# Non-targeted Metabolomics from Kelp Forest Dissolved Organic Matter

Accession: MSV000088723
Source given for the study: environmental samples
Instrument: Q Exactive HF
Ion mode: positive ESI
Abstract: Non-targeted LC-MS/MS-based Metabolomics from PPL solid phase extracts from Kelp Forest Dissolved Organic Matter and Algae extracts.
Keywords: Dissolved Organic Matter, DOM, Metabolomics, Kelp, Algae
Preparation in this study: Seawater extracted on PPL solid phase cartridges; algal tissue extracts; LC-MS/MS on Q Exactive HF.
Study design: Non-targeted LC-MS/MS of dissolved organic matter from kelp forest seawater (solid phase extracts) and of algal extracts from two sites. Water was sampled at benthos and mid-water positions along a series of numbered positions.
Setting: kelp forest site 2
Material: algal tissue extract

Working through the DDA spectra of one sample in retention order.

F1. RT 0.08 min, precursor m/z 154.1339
  154.134   100 [C8H16N3+ (precursor)]
  113.108   20 [C6H13N2+ loss of C2H3N]
  98.072   6 [C4H8N3+ loss of C4H8]
  96.081   6 [C6H10N+ loss of C2H6N2]
  83.941   1
  72.082   2 [C4H10N+ loss of C4H6N2]
  57.071   1 [C4H9+ loss of C4H7N3]
  57.045   11 [C2H5N2+ loss of C6H11N]
  55.055   2 [C4H7+ loss of C4H9N3]
  53.962   1
  53.081   1
ID: The ion is C8H16N3+. (p = 1.00)

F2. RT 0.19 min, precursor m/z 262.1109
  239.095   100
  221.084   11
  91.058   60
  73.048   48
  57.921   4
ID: Not annotated.

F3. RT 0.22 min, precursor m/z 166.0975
  166.098   100 [C8H12N3O+ (precursor)]
  138.055   6
  125.071   52 [C6H9N2O+ loss of C2H3N]
  124.087   3 [C6H10N3+ loss of C2H2O]
  107.085   4
  67.055   3 [C5H7+ loss of C3H5N3O]
  53.005   2
ID: The ion is C8H12N3O+. (p = 0.93)

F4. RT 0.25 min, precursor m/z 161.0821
  161.082   100 [C8H9N4+ (precursor)]
  136.051   5
  134.071   20 [C7H8N3+ loss of HCN]
  133.065   11 [C7H7N3+•]
  121.064   28 [C6H7N3+•]
  120.056   91 [C6H6N3+ loss of C2H3N]
  119.061   22 [C7H7N2+ loss of CH2N2]
  111.056   10
  108.056   7 [C5H6N3+ loss of C3H3N]
  107.061   7 [C6H7N2+ loss of C2H2N2]
  96.045   30
  95.061   22 [C5H7N2+ loss of C3H2N2]
  94.053   5
  94.041   5 [C4H4N3+ loss of C4H5N]
  93.045   81 [C5H5N2+ loss of C3H4N2]
  92.050   11 [C6H6N+ loss of C2H3N3]
  79.030   20 [C4H3N2+ loss of C4H6N2]
  69.045   10 [C3H5N2+ loss of C5H4N2]
  68.050   48 [C4H6N+ loss of C4H3N3]
  67.030   11 [C3H3N2+ loss of C5H6N2]
  66.034   7 [C4H4N+ loss of C4H5N3]
  54.035   14 [C3H4N+ loss of C5H5N3]
ID: The ion is C8H9N4+. (p = 1.00)

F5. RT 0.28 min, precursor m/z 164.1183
  164.118   100 [C9H14N3+ (precursor)]
  123.092   47 [C7H11N2+ loss of C2H3N]
  116.053   3
  83.023   2
  82.066   21 [C5H8N+ loss of C4H6N2]
  62.976   2
  55.055   2 [C4H7+ loss of C5H7N3]
ID: The ion is C9H14N3+. (p = 1.00)

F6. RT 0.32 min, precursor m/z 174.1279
  174.128   100 [C12H16N+ (precursor)]
  159.104   11 [C11H13N+•]
  158.097   3 [C11H12N+ loss of CH4]
  145.088   4 [C10H11N+•]
  144.081   5 [C10H10N+ loss of C2H6]
  136.953   6
  132.081   25 [C9H10N+ loss of C3H6]
  121.955   3
  118.943   8
  118.065   9 [C8H8N+ loss of C4H8]
  90.948   14
  74.953   5
  72.938   6
  57.071   3 [C4H9+ loss of C8H7N]
  55.935   8
ID: Likely formula C12H15N ([M+H]+, ion C12H16N+). (p = 0.91).
Ranked candidates for C12H15N [M+H]+: 2,2,4-Trimethyl-1,2-dihydroquinoline, CC1=CC(C)(C)Nc2ccccc21 (15%); other (85%)

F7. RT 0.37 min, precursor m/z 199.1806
  199.181   26 [C11H23N2O+ (precursor)]
  194.945   5
  193.948   3
  188.991   2
  169.038   2
  128.951   2
  117.103   2
  111.081   1
  111.045   2
  100.076   32 [C5H10NO+ loss of C6H13N]
  97.066   2
  95.087   3
  93.070   2
  87.920   1
  83.086   10 [C6H11+ loss of C5H12N2O]
  81.071   1
  74.097   100 [C4H12N+ loss of C7H11NO]
  72.045   8 [C3H6NO+ loss of C8H17N]
  71.050   2
  69.071   4 [C5H9+ loss of C6H14N2O]
  57.071   2
  55.055   4 [C4H7+ loss of C7H16N2O]
ID: Likely formula C11H22N2O ([M+H]+, ion C11H23N2O+). (p = 0.95).
Ranked candidates for C11H22N2O [M+H]+: 3-cyclohexyl-1,1-diethylurea, CCN(CC)C(=O)NC1CCCCC1 (20%); other (80%)

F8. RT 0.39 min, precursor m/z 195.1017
  195.102   100 [C11H15O3+ (precursor)]
  184.957   31
  177.128   21
  177.092   61 [C11H13O2+ loss of H2O]
  176.933   26
  171.997   40
  166.946   35
  153.091   23 [C9H13O2+ loss of C2H2O]
  149.096   68 [C10H13O+ loss of CH2O2]
  149.060   20 [C9H9O2+ loss of C2H6O]
  139.076   20 [C8H11O2+ loss of C3H4O]
  135.080   63 [C9H11O+ loss of C2H4O2]
  135.044   19 [C8H7O2+ loss of C3H8O]
  121.101   46 [C9H13+ loss of C2H2O3]
  121.065   22 [C8H9O+ loss of C3H6O2]
  111.081   16 [C7H11O+ loss of C4H4O2]
  109.065   28 [C7H9O+ loss of C4H6O2]
  107.086   62 [C8H11+ loss of C3H4O3]
  107.049   18 [C7H7O+ loss of C4H8O2]
  95.086   20 [C7H11+ loss of C4H4O3]
  93.071   36 [C7H9+ loss of C4H6O3]
  89.060   47
ID: Likely formula C11H14O3 ([M+H]+, ion C11H15O3+). (p = 0.92)

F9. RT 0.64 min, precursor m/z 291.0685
  291.068   70 [C9H16NaO9+ (precursor)]
  186.918   3
  185.042   76 [C6H10NaO5+ loss of C3H6O4]
  159.028   15 [C4H8NaO5+ loss of C5H8O4]
  145.050   1
  129.016   100 [C3H6NaO4+ loss of C6H10O5]
  127.039   5 [C6H7O3+ loss of C3H9NaO6]
  91.039   1
  85.029   11 [C4H5O2+]
  83.011   2
  81.034   1
  73.029   1
  69.034   3
  61.029   1
ID: Likely formula C9H16O9 ([M+Na]+, ion C9H16NaO9+). (p = 1.00).
Ranked candidates for C9H16O9 [M+Na]+: 2-(beta-mannosyl)-glyceric acid, O=C(O)C(CO)OC1OC(CO)C(O)C(O)C1O (16%); beta-mannosylglycerate, O=C(OC1OC(CO)C(O)C(O)C1O)C(O)CO (4%); other (80%)

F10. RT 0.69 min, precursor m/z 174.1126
  174.113   100 [C8H16NO3+ (precursor)]
  151.940   3
  145.089   2
  133.930   2
  132.081   8
  128.071   93 [C6H10NO2+ loss of C2H6O]
  118.066   2
  114.056   3
  106.065   2
  100.076   2
  88.076   11 [C4H10NO+ loss of C4H6O2]
  87.045   4 [C4H7O2+ loss of C4H9NO]
  82.066   18 [C5H8N+ loss of C3H8O3]
  70.066   1
  60.081   3
  58.066   2
  57.070   1
  55.055   1
ID: The ion is C8H16NO3+. (p = 0.99)

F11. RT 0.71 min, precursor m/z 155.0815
  155.082   100 [C7H11N2O2+ (precursor)]
  137.096   6
  137.060   7
  131.974   5
  130.982   6
  127.039   7
  113.963   8
  113.060   6 [C6H9O2+ loss of CH2N2]
  110.084   5
  109.101   13
  109.076   7 [C6H9N2+ loss of CH2O2]
  109.065   16
  99.044   12 [C5H7O2+ loss of C2H4N2]
  98.984   13
  95.086   10
  95.049   16 [C6H7O+ loss of CH4N2O]
  85.029   6 [C4H5O2+ loss of C3H6N2]
  81.070   15 [C6H9+ loss of CH2N2O2]
  72.938   8
  71.050   6 [C4H7O+ loss of C3H4N2O]
  67.055   10 [C5H7+ loss of C2H4N2O2]
  67.019   19 [C4H3O+ loss of C3H8N2O]
ID: The ion is C7H11N2O2+. (p = 0.98)

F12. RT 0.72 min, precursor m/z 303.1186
  303.119   100 [C12H19N2O7+ (precursor)]
  288.095   17 [C11H16N2O7+•]
  244.105   17
  236.764   5
  234.753   5
  200.116   47
  185.093   8 [C8H13N2O3+ loss of C4H6O4]
  163.049   5
  160.097   6 [C7H14NO3+ loss of C5H5NO4]
  159.932   4
  151.086   5 [C8H11N2O+ loss of C4H8O6]
  144.103   5 [C7H14NO2+ loss of C5H5NO5]
  81.983   5
ID: Likely formula C12H18N2O7 ([M+H]+, ion C12H19N2O7+). Class: Carboxylic acids and derivatives. (p = 0.95).
Ranked candidates for C12H18N2O7 [M+H]+: Mycosporine-2-glycine, COC1=C(NCC(=O)O)CC(O)(CO)CC1=NCC(=O)O (35%); CNC1=C(OC)C(=NC(C(=O)O)C(=O)O)CC(O)(CO)C1 (in silico) (5%); CCN=C1CC(O)(C(=O)O)C(O)C(NCC(=O)O)=C1OC (in silico) (3%); other (57%)

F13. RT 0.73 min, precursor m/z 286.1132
  178.995   3
  163.060   49 [C6H11O5+ loss of C3H9NO4]
  145.050   43 [C6H9O4+ loss of C3H11NO5]
  127.039   49 [C6H7O3+ loss of C3H13NO6]
  109.029   4 [C6H5O2+ loss of C3H15NO7]
  99.044   4
  97.029   8 [C5H5O2+ loss of C4H15NO7]
  93.982   2
  91.039   15 [C3H7O3+ loss of C6H13NO6]
  87.045   5 [C4H7O2+ loss of C5H13NO7]
  85.029   100 [C4H5O2+]
  73.029   7 [C3H5O2+]
  69.034   9 [C4H5O+]
  61.029   9 [C2H5O2+]
  57.034   4 [C3H5O+]
  55.018   4
ID: Likely formula C9H16O9 ([M+NH4]+, ion C9H20NO9+). (p = 0.98)

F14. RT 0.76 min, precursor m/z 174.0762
  174.076   18 [C7H12NO4+ (precursor)]
  159.104   2
  132.081   6
  130.982   1
  128.071   100 [C6H10NO2+ loss of CH2O2]
  118.065   2
  114.055   2
  100.076   2
  82.066   22 [C5H8N+ loss of C2H4O4]
  55.055   1
ID: Likely formula C7H11NO4 ([M+H]+, ion C7H12NO4+). (p = 0.97)

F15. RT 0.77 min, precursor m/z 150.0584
  150.056   10
  133.032   60 [C5H9O2S+ loss of NH3]
  132.102   11
  131.930   3
  123.945   4
  122.060   2
  114.091   2
  105.935   3
  104.053   100 [C4H10NS+ loss of CH2O2]
  102.055   28 [C4H8NO2+ loss of CH4S]
  90.904   9
  88.076   5
  87.027   11 [C4H7S+ loss of CH5NO2]
  85.029   5 [C4H5O2+ loss of CH7NS]
  84.045   5 [C4H6NO+ loss of CH6OS]
  74.061   8 [C3H8NO+ loss of C2H4OS]
  74.024   6 [C2H4NO2+ loss of C3H8S]
  71.930   2
  70.066   6
  61.011   46 [C2H5S+ loss of C3H7NO2]
  56.050   98 [C3H6N+ loss of C2H6O2S]
  55.935   4
ID: Level 2: Methionine | C5H11NO2S | [M+H]+ | CSCCC(N)C(=O)O Regioisomers cannot be ruled out by MS2.

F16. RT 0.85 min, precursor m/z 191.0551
  173.045   10 [C7H9O5+ loss of H2O]
  155.034   16 [C7H7O4+ loss of 2 H2O]
  143.034   100 [C6H7O4+ loss of CH4O2]
  129.055   13 [C6H9O3+ loss of CH2O3]
  128.011   7
  127.039   34 [C6H7O3+ loss of CH2O2 + H2O]
  117.018   67 [C4H5O4+ loss of C3H6O2]
  115.039   13 [C5H7O3+ loss of C2H4O3]
  114.031   10
  113.024   5 [C5H5O3+ loss of C2H6O3]
  99.044   23 [C5H7O2+ loss of C2H4O4]
  99.008   21 [C4H3O3+ loss of C3H8O3]
  97.029   14 [C5H5O2+ loss of C2H6O4]
  87.045   8 [C4H7O2+ loss of C3H4O4]
  85.029   12 [C4H5O2+ loss of C3H6O4]
  83.013   12 [C4H3O2+ loss of C3H8O4]
  71.050   6 [C4H7O+ loss of C3H4O5]
  69.034   12 [C4H5O+ loss of C3H6O5]
  67.018   5 [C4H3O+ loss of C3H8O5]
  61.029   5 [C2H5O2+ loss of C5H6O4]
  59.050   15 [C3H7O+ loss of C4H4O5]
  57.034   25 [C3H5O+ loss of C4H6O5]
ID: The ion is C7H11O6+. (p = 1.00).
Ranked candidates for C7H10O6 [M+H]+: COC1=C(O)C(=O)OC1C(O)CO (8%); 2-O-methylascorbic acid, COC1=C(O)C(C(O)CO)OC1=O (8%); other (84%)

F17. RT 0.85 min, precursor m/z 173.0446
  173.045   4 [C7H9O5+ (precursor)]
  146.962   9
  144.997   5
  143.034   21 [C6H7O4+ loss of CH2O]
  130.982   3
  128.951   10
  128.011   4
  127.039   4 [C6H7O3+ loss of CH2O2]
  123.946   3
  117.018   100 [C4H5O4+ loss of C3H4O]
  116.966   5
  114.031   3
  105.935   6
  99.044   5 [C5H7O2+ loss of C2H2O3]
  99.008   70 [C4H3O3+ loss of C3H6O2]
  83.013   3
  80.946   3
  69.034   4
  61.029   9 [C2H5O2+ loss of C5H4O3]
  59.050   5 [C3H7O+ loss of C4H2O4]
  57.034   56 [C3H5O+ loss of C4H4O4]
  55.935   5
ID: The ion is C7H9O5+. (p = 1.00)

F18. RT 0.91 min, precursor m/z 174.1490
  174.149   100 [C9H20NO2+ (precursor)]
  159.104   2
  158.097   1
  151.940   1
  145.089   2
  132.081   6
  128.071   2
  118.066   3
  115.076   1
  105.029   1
  84.953   1
  73.066   3 [C4H9O+ loss of C5H11NO]
  69.071   7 [C5H9+ loss of C4H11NO2]
  60.081   40 [C3H10N+ loss of C6H10O2]
  59.074   6
  58.066   9 [C3H8N+ loss of C6H12O2]
  55.935   1
ID: The ion is C9H20NO2+. (p = 0.99).
Ranked candidates for C9H19NO2 [M+H]+: 3-methyl-2-(trimethylammonio)pentanoate, CCC(C)C(C(=O)[O-])[N+](C)(C)C (10%); [(1S)-1-carboxy-3-methylbutyl]-trimethylazanium, CC(C)CC(C(=O)[O-])[N+](C)(C)C (3%); other (87%)

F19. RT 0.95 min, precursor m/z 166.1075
  166.108   100 [C6H16NO4+ (precursor)]
  155.978   2
  148.097   2
  148.039   3
  143.002   12
  142.979   3
  142.967   8
  139.982   3
  138.055   10
  137.987   2
  128.987   9
  122.081   4 [C4H12NO3+ loss of C2H4O]
  120.081   6
  118.087   83 [C5H12NO2+ loss of CH4O2]
  114.972   4
  110.060   2
  96.044   1
  95.049   4 [C6H7O+ loss of H9NO3]
  74.061   9 [C3H8NO+ loss of C3H8O3]
  67.055   5 [C5H7+ loss of CH9NO4]
  58.066   7 [C3H8N+ loss of C3H8O4]
  56.050   9 [C3H6N+ loss of C3H10O4]
ID: The ion is C6H16NO4+. (p = 1.00).
Ranked candidates for C6H15NO4 [M+H]+: 2-hydroxy-N,N-bis(2-hydroxyethyl)ethanamine oxide, [O-][N+](CCO)(CCO)CCO (45%); other (55%)

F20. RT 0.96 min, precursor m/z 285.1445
  285.144   100 [C13H21N2O5+ (precursor)]
  270.121   26 [C12H18N2O5+•]
  268.976   2
  267.134   1 [C13H19N2O4+ loss of H2O]
  249.122   1
  241.082   37 [C10H13N2O5+ loss of C3H8]
  239.139   1
  239.103   4 [C11H15N2O4+ loss of C2H6O]
  237.123   1
  226.131   23 [C11H18N2O3+•]
  225.124   1
  224.115   2
  211.107   1
  197.092   62 [C9H13N2O3+ loss of C4H8O2]
  195.113   4 [C10H15N2O2+ loss of C3H6O3]
  195.076   1
  193.097   1
  179.082   1 [C9H11N2O2+ loss of C4H10O3]
  166.050   1
  161.071   1
  149.071   1
  138.055   3 [C7H8NO2+ loss of C6H13NO3]
ID: Neutral formula C13H20N2O5 ([M+H]+); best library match Palythene, SMILES CC=CNC1=C(OC)C(=NCC(=O)O)CC(O)(CO)C1. The spectrum does not separate it from CCC=NC1=C(OC)C(=NCC(=O)O)CC(O)(CO)C1.

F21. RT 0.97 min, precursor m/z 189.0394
  171.028   8
  168.056   10
  165.982   8
  161.095   14
  153.018   14 [C7H5O4+ loss of 2 H2O]
  143.085   9
  143.034   100 [C6H7O4+ loss of CH2O2]
  133.065   5
  125.023   22 [C6H5O3+ loss of CH2O2 + H2O]
  119.085   5
  105.070   10
  101.024   7 [C4H5O3+ loss of C3H4O3]
  97.029   8 [C5H5O2+ loss of C2H4O4]
  87.044   5 [C4H7O2+ loss of C3H2O4]
  86.097   7
  83.013   76 [C4H3O2+ loss of C3H6O4]
  81.034   17 [C5H5O+ loss of C2H4O5]
  69.034   7 [C4H5O+ loss of C3H4O5]
  68.998   26 [C3HO2+ loss of C4H8O4]
  57.034   22 [C3H5O+ loss of C4H4O5]
ID: Likely formula C7H8O6 ([M+H]+, ion C7H9O6+). (p = 0.70)

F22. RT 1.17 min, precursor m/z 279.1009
  279.102   4 [C10H19N2O5S+ (precursor)]
  262.075   5 [C10H16NO5S+ loss of NH3]
  219.999   1
  216.069   10 [C9H14NO3S+ loss of CH5NO2]
  170.063   4 [C8H12NOS+ loss of C2H7NO4]
  168.066   13 [C8H10NO3+ loss of C2H9NO2S]
  150.058   78 [C5H12NO2S+ (piece *NC(CCSC)C(=O)O)]
  142.050   1
  133.032   78 [C5H9O2S+ (piece *C(CCSC)C(=O)O)]
  131.016   3 [C5H7O2S+ loss of C5H12N2O3]
  130.050   21 [C5H8NO3+ (piece *C(=O)CCC(N)C(=O)O)]
  122.060   4 [C7H8NO+ loss of C3H11NO4S]
  104.053   100 [C4H10NS+ loss of C6H9NO5]
  102.055   12 [C4H8NO2+ (piece *CCC(N)C(=O)O)]
  87.027   4 [C4H7S+ loss of C6H12N2O5]
  86.060   1 [C4H8NO+ loss of C6H11NO4S]
  85.029   2 [C4H5O2+ loss of C6H14N2O3S]
  84.045   68 [C4H6NO+ loss of C6H13NO4S]
  74.061   1 [C3H8NO+]
  61.011   10 [C2H5S+]
  56.050   29 [C3H6N+]
ID: Level 2: gamma-Glutamylmethionine | C10H18N2O5S | [M+H]+ | CSCCC(NC(=O)CCC(N)C(=O)O)C(=O)O

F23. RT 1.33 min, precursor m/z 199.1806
  199.181   25 [C11H23N2O+ (precursor)]
  194.943   5
  193.947   2
  188.991   2
  163.077   2
  146.961   2
  139.074   2
  139.039   2
  128.951   2
  125.003   2
  120.057   5
  117.102   2
  100.076   29 [C5H10NO+ loss of C6H13N]
  83.086   7 [C6H11+ loss of C5H12N2O]
  74.097   100 [C4H12N+ loss of C7H11NO]
  72.045   4 [C3H6NO+ loss of C8H17N]
ID: Likely formula C11H22N2O ([M+H]+, ion C11H23N2O+). (p = 0.94).
Ranked candidates for C11H22N2O [M+H]+: 3-cyclohexyl-1,1-diethylurea, CCN(CC)C(=O)NC1CCCCC1 (20%); other (80%)

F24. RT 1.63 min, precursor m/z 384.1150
  384.112   8 [C14H18N5O8+ (precursor)]
  252.072   100
  234.062   10
  206.068   8 [C8H8N5O2+ loss of C6H10O6]
  192.051   6 [C6H10NO6+ loss of C8H8N4O2]
  188.057   9 [C8H6N5O+ loss of C6H12O7]
  162.077   12 [C6H12NO4+]
  136.062   12
  102.088   4
  74.097   6
ID: [M+H]+ of S-N6-succinyladenosine (C14H17N5O8); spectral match. O=C(O)CC(Nc1ncnc2c1ncn2C1OC(CO)C(O)C1O)C(=O)O

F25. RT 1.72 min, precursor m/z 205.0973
  194.944   13
  188.071   100 [C11H10NO2+ loss of NH3]
  183.815   4
  180.013   6
  170.061   5 [C11H8NO+ loss of H2O + NH3]
  159.092   9 [C10H11N2+ loss of CH2O2]
  146.060   98 [C9H8NO+ loss of C2H5NO]
  145.101   6
  144.081   13 [C10H10N+ loss of CH3NO2]
  132.081   5 [C9H10N+ loss of C2H3NO2]
  131.085   5
  119.086   5
  118.065   12 [C8H8N+ loss of C3H5NO2]
  90.948   4
  80.073   4
  79.055   4
  74.097   7
ID: Level 2: Tryptophan | C11H12N2O2 | [M+H]+ | c1ccc2[nH]cc(CC(N)C(=O)O)c2c1 Alternative with the same formula: O=C(O)CNCc1c[nH]c2ccccc12.
